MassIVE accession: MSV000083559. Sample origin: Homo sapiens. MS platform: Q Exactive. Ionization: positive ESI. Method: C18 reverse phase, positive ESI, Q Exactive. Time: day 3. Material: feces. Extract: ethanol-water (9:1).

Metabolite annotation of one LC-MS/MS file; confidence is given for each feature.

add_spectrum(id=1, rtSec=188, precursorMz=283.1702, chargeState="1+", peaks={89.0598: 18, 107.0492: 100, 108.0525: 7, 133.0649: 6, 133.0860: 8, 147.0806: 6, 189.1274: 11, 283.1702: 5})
Ion formula C19H23O2+; adduct and structure open.
Fragment ions: 107.0492 C7H7O+ | 133.0649 C9H9O+ | 147.0806 C10H11O+ | 189.1274 C13H17O+ loss of C6H6O | 283.1702 C19H23O2+ precursor

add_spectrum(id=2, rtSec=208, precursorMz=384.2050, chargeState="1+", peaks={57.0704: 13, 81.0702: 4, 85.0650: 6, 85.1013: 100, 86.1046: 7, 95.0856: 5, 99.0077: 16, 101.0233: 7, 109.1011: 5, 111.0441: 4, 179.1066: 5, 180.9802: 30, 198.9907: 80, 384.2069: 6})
C16H34NO7S+; most likely C16H30O7S as [M+NH4]+. No structure assigned.
Fragment ions: 57.0704 C4H9+ | 81.0702 C6H9+ | 85.0650 C5H9O+ | 85.1013 C6H13+ | 95.0856 C7H11+ | 99.0077 C4H3O3+ | 101.0233 C4H5O3+ | 109.1011 C8H13+ | 111.0441 C6H7O2+ | 179.1066 C11H15O2+ | 180.9802 C4H5O6S+ | 198.9907 C4H7O7S+ | 384.2069 C16H34NO7S+ precursor
Chance of each structure for C16H30O7S [M+NH4]+: 0.06 1,4-di(hexan-2-yloxy)-1,4-dioxobutane-2-sulfonic acid, CCCCC(C)OC(=O)CC(C(=O)OC(C)CCCC)S(=O)(=O)O | 0.05 CC(C)CC(C)OC(=O)CC(C(=O)OC(C)CC(C)C)S(=O)(=O)O | 0.04 1,4-bis(2-ethylbutoxy)-1,4-dioxobutane-2-sulfonic acid, CCC(CC)COC(=O)CC(C(=O)OCC(CC)CC)S(=O)(=O)O | 0.03 1,4-dihexoxy-1,4-dioxobutane-2-sulfonic acid, CCCCCCOC(=O)CC(C(=O)OCCCCCC)S(=O)(=O)O | 0.03 CC(OC(=O)CC(C(=O)OC(C)C(C)(C)C)S(=O)(=O)O)C(C)(C)C | 0.79 none of these

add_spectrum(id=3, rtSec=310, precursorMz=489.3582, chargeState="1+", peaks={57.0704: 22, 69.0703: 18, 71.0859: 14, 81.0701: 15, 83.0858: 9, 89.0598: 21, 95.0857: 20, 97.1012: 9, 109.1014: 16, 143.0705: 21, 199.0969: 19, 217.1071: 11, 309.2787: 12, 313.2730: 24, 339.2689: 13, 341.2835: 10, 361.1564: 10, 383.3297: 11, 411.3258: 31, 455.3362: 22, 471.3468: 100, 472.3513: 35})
Ion formula C30H49O5+; adduct and structure open.
Fragment ions: 57.0704 C4H9+ | 69.0703 C5H9+ | 71.0859 C5H11+ | 81.0701 C6H9+ | 83.0858 C6H11+ | 95.0857 C7H11+ | 97.1012 C7H13+ | 109.1014 C8H13+ | 143.0705 C7H11O3+ | 199.0969 C10H15O4+ | 217.1071 C10H17O5+ | 309.2787 C20H37O2+ | 313.2730 C19H37O3+ | 339.2689 C24H35O+ | 341.2835 C24H37O+ | 383.3297 C27H43O+ | 411.3258 C28H43O2+ loss of C2H6O3 | 471.3468 C30H47O4+ loss of H2O

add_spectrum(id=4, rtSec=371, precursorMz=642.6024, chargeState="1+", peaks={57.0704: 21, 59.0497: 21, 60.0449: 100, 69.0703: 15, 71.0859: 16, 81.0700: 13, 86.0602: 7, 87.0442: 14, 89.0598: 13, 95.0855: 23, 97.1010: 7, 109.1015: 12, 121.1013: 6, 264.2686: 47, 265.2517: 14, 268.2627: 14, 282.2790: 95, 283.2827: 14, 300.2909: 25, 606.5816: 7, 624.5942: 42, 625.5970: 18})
Ion formula C39H80NO5+; adduct and structure open.
Fragment ions: 57.0704 C4H9+ | 59.0497 C3H7O+ | 60.0449 C2H6NO+ | 69.0703 C5H9+ | 71.0859 C5H11+ | 81.0700 C6H9+ | 86.0602 C4H8NO+ | 87.0442 C4H7O2+ | 95.0855 C7H11+ | 97.1010 C7H13+ | 109.1015 C8H13+ | 121.1013 C9H13+ | 264.2686 C18H34N+ | 265.2517 C18H33O+ | 268.2627 C17H34NO+ | 282.2790 C18H36NO+ | 300.2909 C18H38NO2+ | 606.5816 C39H76NO3+ loss of 2 H2O | 624.5942 C39H78NO4+ loss of H2O

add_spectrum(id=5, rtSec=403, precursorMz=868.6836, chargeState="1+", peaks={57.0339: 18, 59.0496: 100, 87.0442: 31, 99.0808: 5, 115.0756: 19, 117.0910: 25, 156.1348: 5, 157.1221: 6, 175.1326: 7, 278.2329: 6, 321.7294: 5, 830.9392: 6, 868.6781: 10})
[M+Na]+ of HexCer 42:0;O4, C48H95NO10. This ion alone may not settle the call.
Fragment ions: 57.0339 C3H5O+ | 59.0496 C3H7O+ | 87.0442 C4H7O2+ | 99.0808 C6H11O+ | 115.0756 C6H11O2+ | 117.0910 C6H13O2+ | 157.1221 C9H17O2+ | 175.1326 C9H19O3+ | 278.2329 C14H32NO4+ | 868.6781 C48H95NNaO10+ precursor

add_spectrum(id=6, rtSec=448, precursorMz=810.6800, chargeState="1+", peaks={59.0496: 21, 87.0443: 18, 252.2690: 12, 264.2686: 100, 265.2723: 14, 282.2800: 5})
Lipid: HexCer 18:1;O2/24:1 (C48H91NO8, [M+H]+).
Fragment ions: 59.0496 C3H7O+ | 87.0443 C4H7O2+ | 252.2690 C17H34N+ | 264.2686 C18H34N+ | 282.2800 C18H36NO+

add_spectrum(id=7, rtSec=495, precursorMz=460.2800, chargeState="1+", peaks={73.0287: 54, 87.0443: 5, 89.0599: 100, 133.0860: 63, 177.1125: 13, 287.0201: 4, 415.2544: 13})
C19H42NO11+; most likely C19H38O11 as [M+NH4]+. No structure assigned.
Fragment ions: 73.0287 C3H5O2+ | 87.0443 C4H7O2+ | 89.0599 C4H9O2+ | 133.0860 C6H13O3+ | 177.1125 C8H17O4+ | 415.2544 C18H39O10+ loss of CH3NO
Chance of each structure for C19H38O11 [M+NH4]+: 0.21 O=COCCOCCOCCOCCOCCOCCOCCOCCOCCO (in silico) | 0.79 none of these

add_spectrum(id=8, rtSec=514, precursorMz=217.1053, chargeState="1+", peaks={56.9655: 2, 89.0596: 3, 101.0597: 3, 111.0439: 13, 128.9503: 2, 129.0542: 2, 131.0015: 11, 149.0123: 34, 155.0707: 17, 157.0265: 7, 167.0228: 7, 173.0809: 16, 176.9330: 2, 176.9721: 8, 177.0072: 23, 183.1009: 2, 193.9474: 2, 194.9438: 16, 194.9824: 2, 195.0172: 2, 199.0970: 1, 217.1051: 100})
Not annotated.

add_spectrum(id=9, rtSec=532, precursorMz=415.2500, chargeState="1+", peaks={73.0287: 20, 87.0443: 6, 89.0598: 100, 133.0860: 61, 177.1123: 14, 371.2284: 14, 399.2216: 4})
Tentative composition C18H39O10+. This ion alone may not settle the call.
Fragment ions: 73.0287 C3H5O2+ | 87.0443 C4H7O2+ | 89.0598 C4H9O2+ | 133.0860 C6H13O3+ | 177.1123 C8H17O4+ | 371.2284 C16H35O9+ loss of C2H4O | 399.2216 C17H35O10+ loss of CH4
